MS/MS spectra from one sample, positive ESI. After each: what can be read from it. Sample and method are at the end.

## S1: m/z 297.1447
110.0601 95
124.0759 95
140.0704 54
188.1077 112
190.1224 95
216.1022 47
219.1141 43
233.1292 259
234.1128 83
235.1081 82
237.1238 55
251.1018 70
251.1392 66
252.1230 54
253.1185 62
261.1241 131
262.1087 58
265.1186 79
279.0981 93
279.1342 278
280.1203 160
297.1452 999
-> Composition C14H21N2O5+; not identified further. Elutes at 2.7 min.
Annotated peaks: 110.0601 C6H8NO+ | 124.0759 C7H10NO+ | 140.0704 C7H10NO2+ | 188.1077 C12H14NO+ | 190.1224 C12H16NO+ | 216.1022 C13H14NO2+ loss of CH7NO3 | 219.1141 C12H15N2O2+ loss of C2H6O3 | 233.1292 C13H17N2O2+ loss of CH2O2 + H2O | 234.1128 C13H16NO3+ loss of CH5NO2 | 235.1081 C12H15N2O3+ loss of C2H6O2 | 237.1238 C12H17N2O3+ loss of C2H4O2 | 251.1392 C13H19N2O3+ loss of CH2O2 | 252.1230 C13H18NO4+ loss of CH3NO | 253.1185 C12H17N2O4+ loss of C2H4O | 261.1241 C14H17N2O3+ loss of 2 H2O | 262.1087 C14H16NO4+ loss of H2O + NH3 | 265.1186 C13H17N2O4+ loss of CH4O | 279.1342 C14H19N2O4+ loss of H2O | 297.1452 precursor

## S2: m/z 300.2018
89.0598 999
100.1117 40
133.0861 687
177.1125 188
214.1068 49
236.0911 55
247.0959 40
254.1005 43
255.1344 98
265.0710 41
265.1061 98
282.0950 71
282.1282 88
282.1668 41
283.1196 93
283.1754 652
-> [M+NH4]+ of C12H26O7: Hexaethylene glycol, OCCOCCOCCOCCOCCOCCO. Likely class: Organooxygen compounds. Elutes at 2.6 min.
Annotated peaks: 89.0598 C4H9O2+ | 133.0861 C6H13O3+ | 283.1754 C12H27O7+ loss of NH3
Chance of each structure for C12H26O7 [M+NH4]+: Hexaethylene glycol, OCCOCCOCCOCCOCCOCCO: 92% | not listed: 8%

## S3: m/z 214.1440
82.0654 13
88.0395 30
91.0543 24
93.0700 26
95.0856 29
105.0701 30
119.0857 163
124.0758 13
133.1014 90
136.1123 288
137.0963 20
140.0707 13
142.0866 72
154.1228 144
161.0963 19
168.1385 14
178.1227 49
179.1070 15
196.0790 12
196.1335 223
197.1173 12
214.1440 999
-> Composition C11H20NO3+; not identified further. Elutes at 2.1 min.
Annotated peaks: 82.0654 C5H8N+ | 88.0395 C3H6NO2+ | 91.0543 C7H7+ | 93.0700 C7H9+ | 95.0856 C7H11+ | 105.0701 C8H9+ | 119.0857 C9H11+ loss of C2H9NO3 | 124.0758 C7H10NO+ loss of C4H10O2 | 133.1014 C10H13+ loss of CH7NO3 | 136.1123 C9H14N+ loss of C2H6O3 | 137.0963 C9H13O+ loss of C2H7NO2 | 140.0707 C7H10NO2+ loss of C4H10O | 142.0866 C7H12NO2+ loss of C4H8O | 154.1228 C9H16NO+ loss of C2H4O2 | 161.0963 C11H13O+ loss of 2 H2O + NH3 | 168.1385 C10H18NO+ loss of CH2O2 | 178.1227 C11H16NO+ loss of 2 H2O | 179.1070 C11H15O2+ loss of H2O + NH3 | 196.1335 C11H18NO2+ loss of H2O | 197.1173 C11H17O3+ loss of NH3 | 214.1440 precursor

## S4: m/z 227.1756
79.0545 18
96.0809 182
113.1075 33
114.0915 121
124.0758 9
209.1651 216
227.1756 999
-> Composition C12H23N2O2+; not identified further. Elutes at 2.4 min.
Annotated peaks: 79.0545 C6H7+ | 96.0809 C6H10N+ | 113.1075 C6H13N2+ | 114.0915 C6H12NO+ | 124.0758 C7H10NO+ | 209.1651 C12H21N2O+ loss of H2O | 227.1756 precursor

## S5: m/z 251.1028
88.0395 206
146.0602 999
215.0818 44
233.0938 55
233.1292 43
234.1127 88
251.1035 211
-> Composition C12H15N2O4+; not identified further. Elutes at 2.2 min.
Annotated peaks: 88.0395 C3H6NO2+ | 146.0602 C9H8NO+ | 215.0818 C12H11N2O2+ loss of 2 H2O | 251.1035 precursor

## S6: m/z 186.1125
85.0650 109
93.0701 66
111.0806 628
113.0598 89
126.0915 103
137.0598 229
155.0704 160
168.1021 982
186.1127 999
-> Composition C9H16NO3+; not identified further. Elutes at 2.3 min.
Annotated peaks: 85.0650 C5H9O+ | 93.0701 C7H9+ loss of C2H7NO3 | 111.0806 C7H11O+ loss of C2H5NO2 | 113.0598 C6H9O2+ loss of C3H7NO | 126.0915 C7H12NO+ loss of C2H4O2 | 137.0598 C8H9O2+ loss of CH7NO | 155.0704 C8H11O3+ loss of CH5N | 168.1021 C9H14NO2+ loss of H2O | 186.1127 precursor

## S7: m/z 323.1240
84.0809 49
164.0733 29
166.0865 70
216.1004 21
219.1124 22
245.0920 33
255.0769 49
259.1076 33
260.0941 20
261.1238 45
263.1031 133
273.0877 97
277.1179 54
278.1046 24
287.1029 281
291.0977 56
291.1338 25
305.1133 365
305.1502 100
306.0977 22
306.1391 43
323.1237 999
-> Likely formula C15H18N2O6 ([M+H]+, ion C15H19N2O6+). Elutes at 2.6 min.
Annotated peaks: 84.0809 C5H10N+ | 166.0865 C9H12NO2+ | 219.1124 C12H15N2O2+ | 245.0920 C13H13N2O3+ loss of C2H6O3 | 255.0769 C14H11N2O3+ loss of CH8O3 | 259.1076 C14H15N2O3+ loss of CH2O2 + H2O | 261.1238 C14H17N2O3+ loss of CH2O3 | 263.1031 C13H15N2O4+ loss of C2H4O2 | 273.0877 C14H13N2O4+ loss of CH6O2 | 277.1179 C14H17N2O4+ loss of CH2O2 | 287.1029 C15H15N2O4+ loss of 2 H2O | 291.0977 C14H15N2O5+ loss of CH4O | 305.1133 C15H17N2O5+ loss of H2O | 306.0977 C15H16NO6+ loss of NH3 | 323.1237 precursor

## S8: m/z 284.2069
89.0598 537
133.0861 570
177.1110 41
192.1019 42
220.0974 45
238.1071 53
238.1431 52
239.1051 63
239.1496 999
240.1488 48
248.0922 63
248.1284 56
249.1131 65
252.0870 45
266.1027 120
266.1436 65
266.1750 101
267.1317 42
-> Likely formula C12H26O6 ([M+NH4]+, ion C12H30NO6+). Likely class: Organooxygen compounds. Elutes at 2.1 min.
Annotated peaks: 89.0598 C4H9O2+ | 133.0861 C6H13O3+ | 239.1496 C10H23O6+ loss of C2H7N
Chance of each structure for C12H26O6 [M+NH4]+: 3,6,9,12,15-Pentaoxaheptadecan-1-ol, CCOCCOCCOCCOCCOCCO: 41% | not listed: 59%

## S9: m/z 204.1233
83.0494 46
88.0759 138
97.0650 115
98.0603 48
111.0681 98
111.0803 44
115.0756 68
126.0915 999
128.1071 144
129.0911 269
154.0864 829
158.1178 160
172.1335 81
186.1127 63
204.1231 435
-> Composition C9H18NO4+; not identified further. Elutes at 2.3 min.
Annotated peaks: 83.0494 C5H7O+ | 88.0759 C4H10NO+ | 97.0650 C6H9O+ | 98.0603 C5H8NO+ | 111.0803 C7H11O+ loss of C2H7NO3 | 115.0756 C6H11O2+ loss of C3H7NO2 | 126.0915 C7H12NO+ loss of C2H6O3 | 128.1071 C7H14NO+ loss of C2H4O3 | 129.0911 C7H13O2+ loss of C2H5NO2 | 154.0864 C8H12NO2+ loss of CH6O2 | 158.1178 C8H16NO2+ loss of CH2O2 | 186.1127 C9H16NO3+ loss of H2O | 204.1231 precursor

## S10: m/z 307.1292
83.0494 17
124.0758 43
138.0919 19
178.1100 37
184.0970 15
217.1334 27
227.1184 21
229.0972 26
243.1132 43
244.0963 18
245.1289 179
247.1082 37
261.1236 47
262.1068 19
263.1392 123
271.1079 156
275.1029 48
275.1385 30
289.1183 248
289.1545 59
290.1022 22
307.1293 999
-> Composition C15H19N2O5+; not identified further. Elutes at 2.5 min.
Annotated peaks: 83.0494 C5H7O+ | 124.0758 C7H10NO+ | 138.0919 C8H12NO+ | 178.1100 C10H14N2O+• | 184.0970 C9H14NO3+ | 217.1334 C13H17N2O+ loss of C2H2O4 | 227.1184 C14H15N2O+ loss of CH4O4 | 229.0972 C13H13N2O2+ loss of C2H6O3 | 243.1132 C14H15N2O2+ loss of CH2O2 + H2O | 244.0963 C14H14NO3+ loss of CH5NO2 | 245.1289 C14H17N2O2+ loss of CH2O3 | 247.1082 C13H15N2O3+ loss of C2H4O2 | 261.1236 C14H17N2O3+ loss of CH2O2 | 262.1068 C14H16NO4+ loss of CH3NO | 263.1392 C14H19N2O3+ loss of CO2 | 271.1079 C15H15N2O3+ loss of 2 H2O | 275.1029 C14H15N2O4+ loss of CH4O | 289.1183 C15H17N2O4+ loss of H2O | 290.1022 C15H16NO5+ loss of NH3 | 307.1293 precursor

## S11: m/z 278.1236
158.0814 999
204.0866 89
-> Likely formula C11H19NO7 ([M+H]+, ion C11H20NO7+). Likely class: Carboxylic acids and derivatives. Elutes at 2.4 min.
Annotated peaks: 158.0814 C7H12NO3+ | 204.0866 C8H14NO5+ loss of C3H6O2

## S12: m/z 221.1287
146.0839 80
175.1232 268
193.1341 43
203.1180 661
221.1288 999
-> Likely formula C12H16N2O2 ([M+H]+, ion C12H17N2O2+). Elutes at 2.2 min.
Annotated peaks: 146.0839 C9H10N2+• | 175.1232 C11H15N2+ loss of CH2O2 | 193.1341 C11H17N2O+ loss of CO | 203.1180 C12H15N2O+ loss of H2O | 221.1288 precursor

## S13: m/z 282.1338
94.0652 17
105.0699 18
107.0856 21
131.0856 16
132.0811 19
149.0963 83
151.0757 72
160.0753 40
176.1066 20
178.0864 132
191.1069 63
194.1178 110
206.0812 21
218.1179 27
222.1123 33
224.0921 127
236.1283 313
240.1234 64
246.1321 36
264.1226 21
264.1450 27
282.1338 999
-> Likely formula C14H19NO5 ([M+H]+, ion C14H20NO5+). Likely class: Carboxylic acids and derivatives. Elutes at 1.9 min.
Annotated peaks: 94.0652 C6H8N+ | 105.0699 C8H9+ | 107.0856 C8H11+ | 131.0856 C10H11+ | 132.0811 C9H10N+ | 149.0963 C10H13O+ | 151.0757 C9H11O2+ | 160.0753 C10H10NO+ | 176.1066 C11H14NO+ | 178.0864 C10H12NO2+ | 191.1069 C12H15O2+ loss of C2H5NO3 | 194.1178 C11H16NO2+ loss of C3H4O3 | 206.0812 C11H12NO3+ loss of C3H8O2 | 218.1179 C13H16NO2+ loss of CH2O2 + H2O | 222.1123 C12H16NO3+ loss of C2H4O2 | 224.0921 C11H14NO4+ loss of C3H6O | 236.1283 C13H18NO3+ loss of CH2O2 | 240.1234 C12H18NO4+ loss of C2H2O | 264.1226 C14H18NO4+ loss of H2O | 282.1338 precursor
Chance of each structure for C14H19NO5 [M+H]+: CC(=O)C=CC=C(C)C1CNC(C(=O)O)C1CC(=O)O (in silico): 22% | not listed: 78%

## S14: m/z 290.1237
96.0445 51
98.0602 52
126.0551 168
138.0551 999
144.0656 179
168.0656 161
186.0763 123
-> Composition C12H20NO7+; not identified further. Likely class: Organooxygen compounds. Elutes at 2.6 min.
Annotated peaks: 96.0445 C5H6NO+ | 98.0602 C5H8NO+ | 126.0551 C6H8NO2+ | 138.0551 C7H8NO2+ | 144.0656 C6H10NO3+ | 168.0656 C8H10NO3+ | 186.0763 C8H12NO4+

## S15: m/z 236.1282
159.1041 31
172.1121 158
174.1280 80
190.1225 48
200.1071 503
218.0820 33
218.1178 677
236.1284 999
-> Likely formula C13H17NO3 ([M+H]+, ion C13H18NO3+). Elutes at 2.1 min.
Annotated peaks: 172.1121 C12H14N+ loss of CH2O2 + H2O | 174.1280 C12H16N+ loss of CH2O3 | 190.1225 C12H16NO+ loss of CH2O2 | 200.1071 C13H14NO+ loss of 2 H2O | 218.1178 C13H16NO2+ loss of H2O | 236.1284 precursor
Chance of each structure for C13H17NO3 [M+H]+: Virosine B, O=C1C=C2CC3C(O)CC2(O1)C1CCCCN31: 8% | O=C1C=C2CC(O)C3CC2(O1)C1CCCCN31: 4% | not listed: 88%

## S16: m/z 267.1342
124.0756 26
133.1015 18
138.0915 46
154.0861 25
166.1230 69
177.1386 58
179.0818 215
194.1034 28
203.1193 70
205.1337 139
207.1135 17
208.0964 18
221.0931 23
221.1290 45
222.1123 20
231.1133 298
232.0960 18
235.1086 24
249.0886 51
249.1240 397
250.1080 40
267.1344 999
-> Likely formula C13H18N2O4 ([M+H]+, ion C13H19N2O4+). Elutes at 2.3 min.
Annotated peaks: 124.0756 C7H10NO+ | 133.1015 C10H13+ | 138.0915 C8H12NO+ | 154.0861 C8H12NO2+ | 166.1230 C10H16NO+ | 177.1386 C11H17N2+ loss of C2H2O4 | 179.0818 C9H11N2O2+ loss of C4H8O2 | 205.1337 C12H17N2O+ loss of CH2O3 | 207.1135 C11H15N2O2+ loss of C2H4O2 | 208.0964 C11H14NO3+ loss of C2H5NO | 221.0931 C11H13N2O3+ loss of C2H6O | 221.1290 C12H17N2O2+ loss of CH2O2 | 222.1123 C12H16NO3+ loss of CH3NO | 231.1133 C13H15N2O2+ loss of 2 H2O | 235.1086 C12H15N2O3+ loss of CH4O | 249.1240 C13H17N2O3+ loss of H2O | 250.1080 C13H16NO4+ loss of NH3 | 267.1344 precursor

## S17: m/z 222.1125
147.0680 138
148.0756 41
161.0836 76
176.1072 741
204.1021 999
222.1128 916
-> Likely formula C12H15NO3 ([M+H]+, ion C12H16NO3+). Elutes at 2.4 min.
Annotated peaks: 147.0680 C9H9NO+• | 148.0756 C9H10NO+ loss of C3H6O2 | 176.1072 C11H14NO+ loss of CH2O2 | 204.1021 C12H14NO2+ loss of H2O | 222.1128 precursor

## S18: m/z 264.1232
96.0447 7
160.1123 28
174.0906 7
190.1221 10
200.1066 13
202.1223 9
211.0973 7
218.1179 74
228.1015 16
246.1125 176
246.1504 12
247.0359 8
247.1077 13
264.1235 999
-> Likely formula C14H17NO4 ([M+H]+, ion C14H18NO4+). Elutes at 1.8 min.
Annotated peaks: 96.0447 C5H6NO+ | 160.1123 C11H14N+ | 174.0906 C11H12NO+ loss of C3H6O3 | 190.1221 C12H16NO+ loss of C2H2O3 | 200.1066 C13H14NO+ loss of CH2O2 + H2O | 202.1223 C13H16NO+ loss of CH2O3 | 211.0973 C11H15O4+ loss of C3H3N | 218.1179 C13H16NO2+ loss of CH2O2 | 228.1015 C14H14NO2+ loss of 2 H2O | 246.1125 C14H16NO3+ loss of H2O | 264.1235 precursor

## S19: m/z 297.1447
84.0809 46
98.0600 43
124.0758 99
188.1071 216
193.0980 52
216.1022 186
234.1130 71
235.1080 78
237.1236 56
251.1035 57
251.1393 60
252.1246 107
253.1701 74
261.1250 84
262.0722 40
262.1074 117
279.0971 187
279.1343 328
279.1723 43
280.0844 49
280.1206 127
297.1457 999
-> Composition C14H21N2O5+; not identified further. Elutes at 2.3 min.
Annotated peaks: 84.0809 C5H10N+ | 98.0600 C5H8NO+ | 124.0758 C7H10NO+ | 188.1071 C12H14NO+ | 193.0980 C10H13N2O2+ | 216.1022 C13H14NO2+ loss of CH7NO3 | 234.1130 C13H16NO3+ loss of CH5NO2 | 235.1080 C12H15N2O3+ loss of C2H6O2 | 237.1236 C12H17N2O3+ loss of C2H4O2 | 251.1035 C12H15N2O4+ loss of C2H6O | 251.1393 C13H19N2O3+ loss of CH2O2 | 262.1074 C14H16NO4+ loss of H2O + NH3 | 279.1343 C14H19N2O4+ loss of H2O | 297.1457 precursor

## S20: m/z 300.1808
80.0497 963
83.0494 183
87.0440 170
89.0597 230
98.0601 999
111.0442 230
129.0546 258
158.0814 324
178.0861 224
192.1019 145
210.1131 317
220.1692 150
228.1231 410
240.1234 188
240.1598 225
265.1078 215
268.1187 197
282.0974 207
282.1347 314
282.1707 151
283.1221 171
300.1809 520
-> Composition C15H26NO5+; not identified further. Elutes at 2.3 min.
Annotated peaks: 80.0497 C5H6N+ | 83.0494 C5H7O+ | 87.0440 C4H7O2+ | 89.0597 C4H9O2+ | 98.0601 C5H8NO+ | 111.0442 C6H7O2+ | 129.0546 C6H9O3+ | 158.0814 C7H12NO3+ | 210.1131 C11H16NO3+ loss of C4H10O2 | 220.1692 C14H22NO+ loss of CH4O4 | 228.1231 C11H18NO4+ loss of C4H8O | 240.1234 C12H18NO4+ loss of C3H8O | 240.1598 C13H22NO3+ loss of C2H4O2 | 282.1707 C15H24NO4+ loss of H2O | 300.1809 precursor

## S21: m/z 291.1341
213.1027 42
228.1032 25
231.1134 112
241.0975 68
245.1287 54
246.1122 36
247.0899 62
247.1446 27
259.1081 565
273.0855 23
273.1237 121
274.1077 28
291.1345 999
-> Composition C15H19N2O4+; not identified further. Elutes at 2.5 min.
Annotated peaks: 213.1027 C13H13N2O+ loss of C2H6O3 | 231.1134 C13H15N2O2+ loss of C2H4O2 | 241.0975 C14H13N2O2+ loss of CH6O2 | 245.1287 C14H17N2O2+ loss of CH2O2 | 246.1122 C14H16NO3+ loss of CH3NO | 247.1446 C14H19N2O2+ loss of CO2 | 259.1081 C14H15N2O3+ loss of CH4O | 273.1237 C15H17N2O3+ loss of H2O | 274.1077 C15H16NO4+ loss of NH3 | 291.1345 precursor

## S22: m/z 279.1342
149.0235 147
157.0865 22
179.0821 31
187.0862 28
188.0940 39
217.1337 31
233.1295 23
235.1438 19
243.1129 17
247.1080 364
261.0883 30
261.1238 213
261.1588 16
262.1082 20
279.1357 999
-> Composition C14H19N2O4+; not identified further. Elutes at 2.5 min.
Annotated peaks: 149.0235 C8H5O3+ | 157.0865 C8H13O3+ | 179.0821 C9H11N2O2+ | 187.0862 C11H11N2O+ loss of C3H8O3 | 188.0940 C11H12N2O+• | 217.1337 C13H17N2O+ loss of CH2O3 | 233.1295 C13H17N2O2+ loss of CH2O2 | 235.1438 C13H19N2O2+ loss of CO2 | 243.1129 C14H15N2O2+ loss of 2 H2O | 247.1080 C13H15N2O3+ loss of CH4O | 261.1238 C14H17N2O3+ loss of H2O | 262.1082 C14H16NO4+ loss of NH3 | 279.1357 precursor

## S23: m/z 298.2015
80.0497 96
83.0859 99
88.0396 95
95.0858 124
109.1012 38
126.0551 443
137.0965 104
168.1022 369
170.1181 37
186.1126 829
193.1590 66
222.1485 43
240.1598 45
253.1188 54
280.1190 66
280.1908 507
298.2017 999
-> Composition C16H28NO4+; not identified further. Elutes at 2.0 min.
Annotated peaks: 80.0497 C5H6N+ | 83.0859 C6H11+ | 88.0396 C3H6NO2+ | 95.0858 C7H11+ | 109.1012 C8H13+ | 126.0551 C6H8NO2+ | 137.0965 C9H13O+ | 168.1022 C9H14NO2+ | 170.1181 C9H16NO2+ | 186.1126 C9H16NO3+ | 193.1590 C13H21O+ | 222.1485 C13H20NO2+ loss of C3H8O2 | 240.1598 C13H22NO3+ loss of C3H6O | 280.1908 C16H26NO3+ loss of H2O | 298.2017 precursor

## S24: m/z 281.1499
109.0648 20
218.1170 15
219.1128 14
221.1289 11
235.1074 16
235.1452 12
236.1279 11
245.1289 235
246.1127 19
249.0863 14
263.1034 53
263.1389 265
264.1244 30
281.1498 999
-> Composition C14H21N2O4+; not identified further. Elutes at 2.3 min.
Annotated peaks: 109.0648 C7H9O+ | 218.1170 C13H16NO2+ loss of CH5NO2 | 219.1128 C12H15N2O2+ loss of C2H6O2 | 221.1289 C12H17N2O2+ loss of C2H4O2 | 235.1074 C12H15N2O3+ loss of C2H6O | 235.1452 C13H19N2O2+ loss of CH2O2 | 236.1279 C13H18NO3+ loss of CH3NO | 245.1289 C14H17N2O2+ loss of 2 H2O | 246.1127 C14H16NO3+ loss of H2O + NH3 | 263.1389 C14H19N2O3+ loss of H2O | 281.1498 precursor
Chance of each structure for C14H20N2O4 [M+H]+: NCCCC(NC(Cc1ccccc1)C(=O)O)C(=O)O: 16% | 2,5-bis(propylamino)terephthalic acid, CCCNc1cc(C(=O)O)c(NCCC)cc1C(=O)O: 9% | not listed: 75%

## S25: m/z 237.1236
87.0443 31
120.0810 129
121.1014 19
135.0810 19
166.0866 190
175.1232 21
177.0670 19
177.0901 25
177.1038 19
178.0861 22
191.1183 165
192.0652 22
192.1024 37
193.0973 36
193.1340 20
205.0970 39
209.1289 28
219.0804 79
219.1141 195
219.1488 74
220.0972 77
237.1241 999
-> Composition C12H17N2O3+; not identified further. Elutes at 2.4 min.
Annotated peaks: 87.0443 C4H7O2+ | 120.0810 C8H10N+ | 121.1014 C9H13+ | 135.0810 C9H11O+ | 166.0866 C9H12NO2+ loss of C3H5NO | 175.1232 C11H15N2+ loss of CH2O3 | 177.0670 C9H9N2O2+ loss of C3H8O | 178.0861 C10H12NO2+ loss of C2H5NO | 191.1183 C11H15N2O+ loss of CH2O2 | 192.0652 C10H10NO3+ loss of C2H7N | 192.1024 C11H14NO2+ loss of CH3NO | 193.0973 C10H13N2O2+ loss of C2H4O | 193.1340 C11H17N2O+ loss of CO2 | 205.0970 C11H13N2O2+ loss of CH4O | 209.1289 C11H17N2O2+ loss of CO | 219.1141 C12H15N2O2+ loss of H2O | 220.0972 C12H14NO3+ loss of NH3 | 237.1241 precursor

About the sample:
Source given for the study: Ocean Environmental Samples
Instrument: Q Exactive
Method: Q Exactive LC-MS
Project: 220420 PlumesBlooms EnvMetabOrbi
